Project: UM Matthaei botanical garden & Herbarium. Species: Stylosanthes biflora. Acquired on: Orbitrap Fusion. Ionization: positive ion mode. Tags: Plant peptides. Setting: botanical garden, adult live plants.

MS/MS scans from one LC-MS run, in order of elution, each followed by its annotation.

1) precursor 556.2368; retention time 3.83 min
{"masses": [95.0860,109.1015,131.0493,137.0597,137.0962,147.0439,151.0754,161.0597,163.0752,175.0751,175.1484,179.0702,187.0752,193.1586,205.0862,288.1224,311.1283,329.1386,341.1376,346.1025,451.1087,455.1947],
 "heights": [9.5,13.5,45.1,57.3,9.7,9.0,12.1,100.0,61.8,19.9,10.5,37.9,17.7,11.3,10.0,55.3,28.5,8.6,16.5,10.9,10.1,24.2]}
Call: Composition C26H38NO12+; not identified further. Confidence 1.00.
Fragment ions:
- 95.0860 C7H11+
- 109.1015 C8H13+
- 131.0493 C9H7O+
- 137.0597 C8H9O2+
- 137.0962 C9H13O+
- 147.0439 C9H7O2+
- 151.0754 C9H11O2+
- 161.0597 C10H9O2+
- 163.0752 C10H11O2+
- 175.0751 C11H11O2+
- 175.1484 C13H19+
- 179.0702 C10H11O3+
- 187.0752 C12H11O2+
- 193.1586 C13H21O+
- 205.0862 C12H13O3+
- 288.1224 C16H18NO4+
- 329.1386 C19H21O5+
- 455.1947 C25H29NO7+•

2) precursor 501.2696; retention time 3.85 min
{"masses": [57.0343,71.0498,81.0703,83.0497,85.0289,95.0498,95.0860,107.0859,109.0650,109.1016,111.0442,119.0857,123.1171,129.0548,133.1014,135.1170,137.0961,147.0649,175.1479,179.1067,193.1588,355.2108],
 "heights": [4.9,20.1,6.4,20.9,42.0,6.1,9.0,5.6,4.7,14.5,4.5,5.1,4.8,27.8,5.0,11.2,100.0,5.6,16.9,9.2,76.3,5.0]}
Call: Composition C25H41O10+; not identified further. Confidence 0.98.
Fragment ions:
- 57.0343 C3H5O+
- 71.0498 C4H7O+
- 81.0703 C6H9+
- 83.0497 C5H7O+
- 85.0289 C4H5O2+
- 95.0498 C6H7O+
- 95.0860 C7H11+
- 107.0859 C8H11+
- 109.0650 C7H9O+
- 109.1016 C8H13+
- 111.0442 C6H7O2+
- 119.0857 C9H11+
- 123.1171 C9H15+
- 129.0548 C6H9O3+
- 133.1014 C10H13+
- 135.1170 C10H15+
- 137.0961 C9H13O+
- 147.0649 C6H11O4+
- 175.1479 C13H19+
- 179.1067 C11H15O2+
- 193.1588 C13H21O+
- 355.2108 C19H31O6+

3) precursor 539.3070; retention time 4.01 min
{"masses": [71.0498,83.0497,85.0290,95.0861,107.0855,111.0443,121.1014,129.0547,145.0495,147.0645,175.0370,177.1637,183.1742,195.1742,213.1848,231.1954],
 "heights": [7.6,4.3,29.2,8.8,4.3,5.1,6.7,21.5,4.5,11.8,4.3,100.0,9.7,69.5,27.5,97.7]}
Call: Composition C25H47O12+; not identified further. Confidence 0.99.
Fragment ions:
- 71.0498 C4H7O+
- 83.0497 C5H7O+
- 85.0290 C4H5O2+
- 95.0861 C7H11+
- 107.0855 C8H11+
- 111.0443 C6H7O2+
- 121.1014 C9H13+
- 129.0547 C6H9O3+
- 145.0495 C6H9O4+
- 147.0645 C6H11O4+
- 177.1637 C13H21+
- 183.1742 C12H23O+
- 195.1742 C13H23O+
- 213.1848 C13H25O2+
- 231.1954 C13H27O3+

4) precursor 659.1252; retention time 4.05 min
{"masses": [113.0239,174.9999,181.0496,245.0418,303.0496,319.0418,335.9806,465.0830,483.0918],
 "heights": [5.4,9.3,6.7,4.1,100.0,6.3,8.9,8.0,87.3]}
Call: Ion C30H27O17+, likely [M+H]+ of C30H26O17; structure open. Confidence 0.95.
Fragment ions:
- 113.0239 C5H5O3+
- 181.0496 C9H9O4+
- 303.0496 C15H11O7+
- 465.0830 C24H17O10+
- 483.0918 C24H19O11+

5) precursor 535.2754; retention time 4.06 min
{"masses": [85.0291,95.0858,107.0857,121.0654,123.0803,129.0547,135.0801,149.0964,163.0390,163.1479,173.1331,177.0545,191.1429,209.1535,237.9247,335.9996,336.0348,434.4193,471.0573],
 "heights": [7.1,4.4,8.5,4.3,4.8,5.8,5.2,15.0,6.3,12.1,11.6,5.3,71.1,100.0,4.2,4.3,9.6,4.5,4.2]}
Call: Ion C25H43O12+, likely [M+H]+ of C25H42O12; structure open. Confidence 0.95.
Structure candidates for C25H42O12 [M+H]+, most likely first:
- 7,8-Dihydrovomifoliol 9-[rhamnosyl-(1->6)-glucoside], CC1=CC(=O)CC(C)(C)C1(O)CCC(C)OC1OC(COC2OC(C)C(O)C(O)C2O)C(O)C(O)C1O: 0.09
- CC1=CC(=O)C(O)C(C)(C)C1CCC(C)OC1OC(COC2OC(C)C(O)C(O)C2O)C(O)C(O)C1O: 0.08
- not listed: 0.83
Fragment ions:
- 85.0291 C4H5O2+
- 95.0858 C7H11+
- 107.0857 C8H11+
- 121.0654 C8H9O+
- 123.0803 C8H11O+
- 129.0547 C6H9O3+
- 135.0801 C9H11O+
- 149.0964 C10H13O+
- 163.0390 C9H7O3+
- 163.1479 C12H19+
- 173.1331 C13H17+
- 177.0545 C10H9O3+
- 191.1429 C13H19O+
- 209.1535 C13H21O2+

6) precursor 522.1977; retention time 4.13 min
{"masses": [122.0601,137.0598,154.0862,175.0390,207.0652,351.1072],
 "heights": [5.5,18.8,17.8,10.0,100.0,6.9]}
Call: Ion C25H32NO11+, likely [M+H]+ of C25H31NO11; structure open. Confidence 0.99.
Structure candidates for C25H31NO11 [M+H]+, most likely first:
- COc1cc(C=CC(=O)OCC2OC(Oc3cc(CCN)ccc3O)C(O)C(O)C2O)cc(OC)c1O (in silico): 0.13
- not listed: 0.87
Fragment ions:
- 122.0601 C7H8NO+
- 137.0598 C8H9O2+
- 154.0862 C8H12NO2+
- 175.0390 C10H7O3+
- 207.0652 C11H11O4+
- 351.1072 C17H19O8+

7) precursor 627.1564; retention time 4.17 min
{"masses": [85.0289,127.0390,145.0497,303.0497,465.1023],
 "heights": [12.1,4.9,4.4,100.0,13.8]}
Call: [M+H]+ of C27H30O17: Quercetin 3-O-sophoroside, O=c1c(OC2OC(CO)C(O)C(O)C2OC2OC(CO)C(O)C(O)C2O)c(-c2ccc(O)c(O)c2)oc2cc(O)cc(O)c12, or an isomer much like it. Confidence 0.93.
Structure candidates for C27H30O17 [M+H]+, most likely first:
- q-Gal-glu, O=c1c(OC2OC(CO)C(O)C(O)C2O)c(-c2ccc(O)c(O)c2)oc2cc(OC3OC(CO)C(O)C(O)C3O)cc(O)c12: 0.24
- Quercetin 3-gentiobioside, O=c1c(OC2OC(COC3OC(CO)C(O)C(O)C3O)C(O)C(O)C2O)c(-c2ccc(O)c(O)c2)oc2cc(O)cc(O)c12: 0.07
- Quercetin 3-O-sophoroside, O=c1c(OC2OC(CO)C(O)C(O)C2OC2OC(CO)C(O)C(O)C2O)c(-c2ccc(O)c(O)c2)oc2cc(O)cc(O)c12: 0.07
- Quercetin-3,4'-O-di-beta-glucoside, O=c1c(OC2OC(CO)C(O)C(O)C2O)c(-c2ccc(OC3OC(CO)C(O)C(O)C3O)c(O)c2)oc2cc(O)cc(O)c12: 0.04
- Quercetin 3-beta-laminaribioside, O=c1c(OC2OC(CO)C(O)C(OC3OC(CO)C(O)C(O)C3O)C2O)c(-c2ccc(O)c(O)c2)oc2cc(O)cc(O)c12: 0.04
- not listed: 0.54
Fragment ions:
- 85.0289 C4H5O2+
- 127.0390 C6H7O3+
- 145.0497 C6H9O4+
- 303.0497 C15H11O7+
- 465.1023 C21H21O12+

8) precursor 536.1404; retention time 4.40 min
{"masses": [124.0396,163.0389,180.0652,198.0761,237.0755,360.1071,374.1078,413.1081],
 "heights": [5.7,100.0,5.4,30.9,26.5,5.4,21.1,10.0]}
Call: Composition C24H26NO13+; not identified further. Likely class: Organooxygen compounds. Confidence 0.96.
Fragment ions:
- 124.0396 C6H6NO2+
- 163.0389 C9H7O3+
- 180.0652 C9H10NO3+
- 198.0761 C9H12NO4+
- 237.0755 C12H13O5+
- 360.1071 C18H18NO7+
- 374.1078 C15H20NO10+
- 413.1081 C18H21O11+

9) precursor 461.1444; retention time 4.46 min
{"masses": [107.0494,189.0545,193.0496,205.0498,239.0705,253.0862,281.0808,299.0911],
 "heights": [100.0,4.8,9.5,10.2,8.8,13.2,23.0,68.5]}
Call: Composition C23H25O10+; not identified further. Confidence 0.99.
Fragment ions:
- 107.0494 C7H7O+
- 189.0545 C11H9O3+
- 193.0496 C10H9O4+
- 205.0498 C11H9O4+
- 239.0705 C15H11O3+
- 253.0862 C16H13O3+
- 281.0808 C17H13O4+
- 299.0911 C17H15O5+

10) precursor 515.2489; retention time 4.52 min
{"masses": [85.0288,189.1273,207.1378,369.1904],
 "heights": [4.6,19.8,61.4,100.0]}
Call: Best ion formula, uncertain: C25H39O11+. Confidence 0.80.
Fragment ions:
- 85.0288 C4H5O2+
- 189.1273 C13H17O+
- 207.1378 C13H19O2+
- 369.1904 C19H29O7+

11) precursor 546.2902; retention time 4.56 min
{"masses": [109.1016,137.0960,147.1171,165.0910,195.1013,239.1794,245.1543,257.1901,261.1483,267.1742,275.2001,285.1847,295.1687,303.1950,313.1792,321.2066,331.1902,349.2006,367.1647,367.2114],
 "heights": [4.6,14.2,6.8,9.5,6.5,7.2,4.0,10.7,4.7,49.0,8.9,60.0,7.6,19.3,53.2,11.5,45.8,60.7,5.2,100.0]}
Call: Ion C26H44NO11+, likely [M+NH4]+ of C26H40O11; structure open. Confidence 0.99.
Fragment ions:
- 109.1016 C8H13+
- 137.0960 C9H13O+
- 147.1171 C11H15+
- 165.0910 C10H13O2+
- 195.1013 C11H15O3+
- 239.1794 C18H23+
- 245.1543 C16H21O2+
- 257.1901 C18H25O+
- 261.1483 C16H21O3+
- 267.1742 C19H23O+
- 275.2001 C18H27O2+
- 285.1847 C19H25O2+
- 295.1687 C20H23O2+
- 303.1950 C19H27O3+
- 321.2066 C19H29O4+
- 349.2006 C20H29O5+
- 367.2114 C20H31O6+

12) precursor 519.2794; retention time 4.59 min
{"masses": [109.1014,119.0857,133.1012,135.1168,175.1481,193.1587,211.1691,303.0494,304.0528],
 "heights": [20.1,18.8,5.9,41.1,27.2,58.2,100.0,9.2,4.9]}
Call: Ion C25H43O11+, likely [M+H]+ of C25H42O11; structure open. Likely class: Fatty Acyls. Confidence 0.94.
Fragment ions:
- 109.1014 C8H13+
- 119.0857 C9H11+
- 133.1012 C10H13+
- 135.1168 C10H15+
- 175.1481 C13H19+
- 193.1587 C13H21O+
- 211.1691 C13H23O2+

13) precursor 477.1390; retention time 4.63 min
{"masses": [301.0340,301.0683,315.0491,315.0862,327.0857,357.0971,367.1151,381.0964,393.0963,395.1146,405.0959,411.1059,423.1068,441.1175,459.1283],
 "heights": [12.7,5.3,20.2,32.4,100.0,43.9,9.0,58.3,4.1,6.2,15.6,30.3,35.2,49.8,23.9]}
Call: Composition C23H25O11+; not identified further. Likely class: Flavonoids. Confidence 1.00.
Fragment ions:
- 301.0340 C15H9O7+
- 315.0491 C16H11O7+
- 315.0862 C17H15O6+
- 327.0857 C18H15O6+
- 357.0971 C19H17O7+
- 381.0964 C21H17O7+ (loss of C2H8O4)
- 393.0963 C22H17O7+ (loss of CH8O4)
- 395.1146 C22H19O7+ (loss of CH6O4)
- 405.0959 C23H17O7+ (loss of H8O4)
- 411.1059 C22H19O8+ (loss of CH6O3)
- 423.1068 C23H19O8+ (loss of 3 H2O)
- 441.1175 C23H21O9+ (loss of 2 H2O)
- 459.1283 C23H23O10+ (loss of H2O)

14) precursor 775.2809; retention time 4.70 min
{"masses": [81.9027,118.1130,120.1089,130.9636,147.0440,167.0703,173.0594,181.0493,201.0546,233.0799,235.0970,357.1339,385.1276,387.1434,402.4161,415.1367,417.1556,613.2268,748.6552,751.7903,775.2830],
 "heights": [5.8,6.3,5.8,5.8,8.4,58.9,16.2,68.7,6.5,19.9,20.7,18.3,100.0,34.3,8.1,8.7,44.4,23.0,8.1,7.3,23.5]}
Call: Composition C38H47O17+; not identified further. Likely class: Lignan glycosides. Confidence 0.97.
Fragment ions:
- 147.0440 C9H7O2+
- 167.0703 C9H11O3+
- 173.0594 C11H9O2+
- 181.0493 C9H9O4+
- 201.0546 C12H9O3+
- 233.0799 C13H13O4+
- 235.0970 C13H15O4+
- 357.1339 C20H21O6+
- 385.1276 C21H21O7+
- 387.1434 C21H23O7+
- 417.1556 C22H25O8+
- 613.2268 C32H37O12+
- 775.2830 C38H47O17+ (precursor)

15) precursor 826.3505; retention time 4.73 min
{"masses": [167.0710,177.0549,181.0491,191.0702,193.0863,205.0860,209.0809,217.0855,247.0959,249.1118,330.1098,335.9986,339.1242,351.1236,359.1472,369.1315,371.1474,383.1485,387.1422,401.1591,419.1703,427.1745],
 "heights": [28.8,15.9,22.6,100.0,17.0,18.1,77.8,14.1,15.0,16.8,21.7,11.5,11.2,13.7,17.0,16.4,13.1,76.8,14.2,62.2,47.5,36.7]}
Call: Ion C39H56NO18+, likely [M+NH4]+ of C39H52O18; structure open. Confidence 0.93.
Fragment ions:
- 167.0710 C9H11O3+
- 177.0549 C10H9O3+
- 181.0491 C9H9O4+
- 191.0702 C11H11O3+
- 193.0863 C11H13O3+
- 205.0860 C12H13O3+
- 209.0809 C11H13O4+
- 217.0855 C13H13O3+
- 247.0959 C14H15O4+
- 249.1118 C14H17O4+
- 330.1098 C18H18O6+•
- 339.1242 C20H19O5+
- 351.1236 C21H19O5+
- 371.1474 C21H23O6+
- 383.1485 C22H23O6+
- 401.1591 C22H25O7+
- 419.1703 C22H27O8+
- 427.1745 C24H27O7+

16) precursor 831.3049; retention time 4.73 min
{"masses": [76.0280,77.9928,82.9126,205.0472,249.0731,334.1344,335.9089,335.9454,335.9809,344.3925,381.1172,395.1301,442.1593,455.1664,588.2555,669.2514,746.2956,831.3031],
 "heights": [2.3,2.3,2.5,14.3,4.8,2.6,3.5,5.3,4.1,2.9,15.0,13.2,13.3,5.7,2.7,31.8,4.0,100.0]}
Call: Ion C39H52NaO18+, likely [M+Na]+ of C39H52O18; structure open. Likely class: Lignan glycosides. Confidence 0.93.
Structure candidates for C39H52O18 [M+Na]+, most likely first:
- COc1cc(CC2COC(c3cc(OC)c(OC(CO)C(O)c4cc(OC)c(OC5OC(CO)C(O)C(O)C5O)c(OC)c4)c(OC)c3)C2CO)cc(OC)c1O (in silico): 0.07
- COc1cc(C(O)C(CO)Oc2c(OC)cc(C3OCC(Cc4cc(OC)c(OC5OC(CO)C(O)C(O)C5O)c(OC)c4)C3CO)cc2OC)cc(OC)c1O (in silico): 0.04
- not listed: 0.89
Fragment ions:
- 205.0472 C9H10NaO4+
- 249.0731 C11H14NaO5+
- 335.9089 C4O18+•
- 335.9454 C5H4O17+•
- 442.1593 C22H27NaO8+•
- 669.2514 C33H42NaO13+
- 831.3031 C39H52NaO18+ (precursor)

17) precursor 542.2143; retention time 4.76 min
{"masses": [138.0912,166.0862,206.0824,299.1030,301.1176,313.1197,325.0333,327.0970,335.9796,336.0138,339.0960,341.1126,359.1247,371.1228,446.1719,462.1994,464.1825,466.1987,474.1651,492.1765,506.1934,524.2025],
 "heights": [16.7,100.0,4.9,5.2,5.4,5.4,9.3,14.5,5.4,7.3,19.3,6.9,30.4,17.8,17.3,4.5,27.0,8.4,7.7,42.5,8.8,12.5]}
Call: Ion C27H32N3O9+, likely [M+H]+ of C27H31N3O9; structure open. Confidence 0.96.
Fragment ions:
- 138.0912 C8H12NO+
- 166.0862 C9H12NO2+
- 206.0824 C11H12NO3+
- 299.1030 C16H15N2O4+
- 301.1176 C16H17N2O4+
- 313.1197 C17H17N2O4+
- 327.0970 C17H15N2O5+
- 339.0960 C15H17NO8+•
- 341.1126 C18H17N2O5+
- 359.1247 C18H19N2O6+
- 371.1228 C19H19N2O6+
- 446.1719 C25H24N3O5+ (loss of C2H8O4)
- 464.1825 C25H26N3O6+ (loss of C2H6O3)
- 466.1987 C25H28N3O6+ (loss of C2H4O3)
- 474.1651 C26H24N3O6+ (loss of CH8O3)
- 492.1765 C26H26N3O7+ (loss of CH6O2)
- 506.1934 C27H28N3O7+ (loss of 2 H2O)
- 524.2025 C27H30N3O8+ (loss of H2O)

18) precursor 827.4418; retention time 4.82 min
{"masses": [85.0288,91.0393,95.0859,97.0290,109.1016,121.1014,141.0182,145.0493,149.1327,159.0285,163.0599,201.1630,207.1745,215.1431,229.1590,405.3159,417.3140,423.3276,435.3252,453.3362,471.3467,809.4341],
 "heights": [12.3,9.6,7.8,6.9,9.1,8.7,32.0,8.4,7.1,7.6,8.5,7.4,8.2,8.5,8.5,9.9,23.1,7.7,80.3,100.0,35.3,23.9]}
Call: Composition C42H67O16+; not identified further. Confidence 1.00.
Fragment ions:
- 85.0288 C4H5O2+
- 91.0393 C3H7O3+
- 95.0859 C7H11+
- 97.0290 C5H5O2+
- 109.1016 C8H13+
- 121.1014 C9H13+
- 141.0182 C6H5O4+
- 145.0493 C6H9O4+
- 149.1327 C11H17+
- 159.0285 C6H7O5+
- 163.0599 C6H11O5+
- 201.1630 C15H21+
- 207.1745 C14H23O+
- 215.1431 C15H19O+
- 229.1590 C16H21O+
- 405.3159 C29H41O+
- 417.3140 C30H41O+
- 423.3276 C29H43O2+
- 435.3252 C30H43O2+
- 453.3362 C30H45O3+
- 471.3467 C30H47O4+
- 809.4341 C42H65O15+ (loss of H2O)

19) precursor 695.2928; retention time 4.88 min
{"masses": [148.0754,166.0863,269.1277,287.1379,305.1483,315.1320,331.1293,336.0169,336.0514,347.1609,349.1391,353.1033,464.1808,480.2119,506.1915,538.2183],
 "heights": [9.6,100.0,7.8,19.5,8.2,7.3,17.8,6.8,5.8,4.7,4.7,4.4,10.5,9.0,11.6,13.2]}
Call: Ion C35H43N4O11+, likely [M+H]+ of C35H42N4O11; structure open. Likely class: Tetrapyrroles and derivatives. Confidence 0.94.
Fragment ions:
- 148.0754 C9H10NO+
- 166.0863 C9H12NO2+
- 269.1277 C16H17N2O2+
- 287.1379 C16H19N2O3+
- 305.1483 C16H21N2O4+
- 331.1293 C17H19N2O5+
- 336.0514 C18H10NO6+
- 347.1609 C18H23N2O5+
- 349.1391 C17H21N2O6+
- 464.1808 C25H26N3O6+
- 480.2119 C26H30N3O6+
- 506.1915 C27H28N3O7+
- 538.2183 C28H32N3O8+

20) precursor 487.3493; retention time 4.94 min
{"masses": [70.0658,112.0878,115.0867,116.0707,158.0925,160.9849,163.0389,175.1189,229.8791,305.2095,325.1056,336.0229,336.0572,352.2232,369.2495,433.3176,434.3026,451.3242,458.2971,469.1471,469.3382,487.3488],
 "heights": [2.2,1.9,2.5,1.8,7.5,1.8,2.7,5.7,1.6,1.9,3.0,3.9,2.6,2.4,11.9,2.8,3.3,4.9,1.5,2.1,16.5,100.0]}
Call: Ion C24H47N4O6+, likely [M+H]+ of C24H46N4O6; structure open. Likely class: Carboxylic acids and derivatives. Confidence 0.94.
Fragment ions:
- 70.0658 C4H8N+
- 112.0878 C5H10N3+
- 115.0867 C5H11N2O+
- 116.0707 C5H10NO2+
- 158.0925 C6H12N3O2+
- 163.0389 C9H7O3+
- 175.1189 C6H15N4O2+
- 352.2232 C20H32O5+•
- 369.2495 C18H33N4O4+
- 433.3176 C24H41N4O3+ (loss of 3 H2O)
- 434.3026 C24H40N3O4+ (loss of 2 H2O + NH3)
- 469.3382 C24H45N4O5+ (loss of H2O)
- 487.3488 C24H47N4O6+ (precursor)

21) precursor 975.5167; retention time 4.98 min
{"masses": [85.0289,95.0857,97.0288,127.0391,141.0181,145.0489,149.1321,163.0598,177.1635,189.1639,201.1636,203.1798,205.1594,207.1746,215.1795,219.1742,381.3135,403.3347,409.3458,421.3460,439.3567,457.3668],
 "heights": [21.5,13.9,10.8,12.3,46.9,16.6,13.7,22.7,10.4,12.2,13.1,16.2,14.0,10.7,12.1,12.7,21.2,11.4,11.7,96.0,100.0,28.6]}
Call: Ion C48H79O20+, likely [M+H]+ of C48H78O20; structure open. Confidence 0.93.
Fragment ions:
- 85.0289 C4H5O2+
- 95.0857 C7H11+
- 97.0288 C5H5O2+
- 127.0391 C6H7O3+
- 141.0181 C6H5O4+
- 145.0489 C6H9O4+
- 149.1321 C11H17+
- 163.0598 C6H11O5+
- 177.1635 C13H21+
- 189.1639 C14H21+
- 201.1636 C15H21+
- 203.1798 C15H23+
- 205.1594 C14H21O+
- 207.1746 C14H23O+
- 215.1795 C16H23+
- 219.1742 C15H23O+
- 403.3347 C30H43+
- 409.3458 C29H45O+
- 421.3460 C30H45O+
- 439.3567 C30H47O2+
- 457.3668 C30H49O3+

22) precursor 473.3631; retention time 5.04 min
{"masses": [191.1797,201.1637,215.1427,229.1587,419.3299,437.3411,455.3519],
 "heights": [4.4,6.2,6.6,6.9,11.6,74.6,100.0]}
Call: Composition C30H49O4+; not identified further. Confidence 1.00.
Fragment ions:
- 191.1797 C14H23+
- 201.1637 C15H21+
- 215.1427 C15H19O+
- 229.1587 C16H21O+
- 419.3299 C30H43O+ (loss of 3 H2O)
- 437.3411 C30H45O2+ (loss of 2 H2O)
- 455.3519 C30H47O3+ (loss of H2O)

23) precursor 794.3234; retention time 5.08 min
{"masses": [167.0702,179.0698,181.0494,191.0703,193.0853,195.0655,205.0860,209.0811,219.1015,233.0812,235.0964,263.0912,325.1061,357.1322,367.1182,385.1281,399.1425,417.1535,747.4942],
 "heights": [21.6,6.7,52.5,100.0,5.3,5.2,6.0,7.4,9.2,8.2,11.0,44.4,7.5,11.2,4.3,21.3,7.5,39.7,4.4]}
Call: Ion C38H52NO17+, likely [M+NH4]+ of C38H48O17; structure open. Likely class: Lignan glycosides. Confidence 0.94.
Fragment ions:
- 167.0702 C9H11O3+
- 179.0698 C10H11O3+
- 181.0494 C9H9O4+
- 191.0703 C11H11O3+
- 193.0853 C11H13O3+
- 195.0655 C10H11O4+
- 205.0860 C12H13O3+
- 209.0811 C11H13O4+
- 219.1015 C13H15O3+
- 233.0812 C13H13O4+
- 235.0964 C13H15O4+
- 263.0912 C14H15O5+
- 325.1061 C19H17O5+
- 357.1322 C20H21O6+
- 367.1182 C21H19O6+
- 385.1281 C21H21O7+
- 399.1425 C22H23O7+
- 417.1535 C22H25O8+

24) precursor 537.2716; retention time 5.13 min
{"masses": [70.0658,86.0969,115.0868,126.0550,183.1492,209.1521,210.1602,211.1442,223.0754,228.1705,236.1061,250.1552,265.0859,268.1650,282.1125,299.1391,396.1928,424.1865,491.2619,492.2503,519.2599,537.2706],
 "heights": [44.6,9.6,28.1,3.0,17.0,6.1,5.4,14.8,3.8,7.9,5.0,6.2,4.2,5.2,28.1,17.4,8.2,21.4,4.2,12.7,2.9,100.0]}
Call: Ion C29H37N4O6+, likely [M+H]+ of C29H36N4O6; structure open. Confidence 0.95.
Fragment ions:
- 70.0658 C4H8N+
- 86.0969 C5H12N+
- 115.0868 C5H11N2O+
- 126.0550 C6H8NO2+
- 183.1492 C10H19N2O+
- 209.1521 C11H19N3O+•
- 210.1602 C11H20N3O+
- 211.1442 C11H19N2O2+
- 223.0754 C15H11O2+
- 228.1705 C11H22N3O2+
- 250.1552 C13H20N3O2+
- 265.0859 C17H13O3+
- 268.1650 C13H22N3O3+
- 282.1125 C17H16NO3+
- 299.1391 C17H19N2O3+
- 396.1928 C22H26N3O4+
- 424.1865 C23H26N3O5+
- 492.2503 C28H34N3O5+ (loss of CH3NO)
- 519.2599 C29H35N4O5+ (loss of H2O)
- 537.2706 C29H37N4O6+ (precursor)

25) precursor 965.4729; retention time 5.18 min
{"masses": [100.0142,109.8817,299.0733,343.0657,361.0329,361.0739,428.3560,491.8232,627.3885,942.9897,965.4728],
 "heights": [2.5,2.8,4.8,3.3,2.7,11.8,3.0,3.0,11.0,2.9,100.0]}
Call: Composition C47H74NaO19+; not identified further. Confidence 0.97.
Structure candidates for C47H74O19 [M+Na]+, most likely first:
- CC1(C)CCC2(C(=O)OC3OCC(O)C(O)C3O)C(O)CC3(C)C(=CCC4C5(C)CCC(OC6OC(C(=O)O)C(O)C(O)C6OC6OC(CO)C(O)C(O)C6O)C(C)(C)C5CCC43C)C2C1: 0.11
- CC1(C)CCC2(C(=O)O)CCC3(C)C(=CCC4C5(C)CCC(OC6OC(C(=O)O)C(O)C(O)C6OC6OC(CO)C(O)C(O)C6OC6OCC(O)C(O)C6O)C(C)(CO)C5CCC43C)C2C1: 0.06
- CC1(C)CCC2(C(=O)OC3OC(CO)C(O)C(O)C3O)CCC3C(=CCC4C3(C)CCC3C(C)(C)C(OC5OC(C(=O)O)C(O)C(O)C5OC5OC(CO)C(O)C(O)C5O)CCC34C)C2C1: 0.05
- CCC(=O)OC1C(OC(C)=O)C2(CO)C(CC1(C)C)C1=CCC3C4(C)CCC(OC5OC(C(=O)O)C(O)C(O)C5OC5OC(CO)C(O)C(O)C5O)C(C)(C)C4CCC3(C)C1(C)C(O)C2O: 0.03
- not listed: 0.75
Fragment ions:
- 299.0733 C11H16NaO8+
- 361.0739 C12H18NaO11+
- 965.4728 C47H74NaO19+ (precursor)
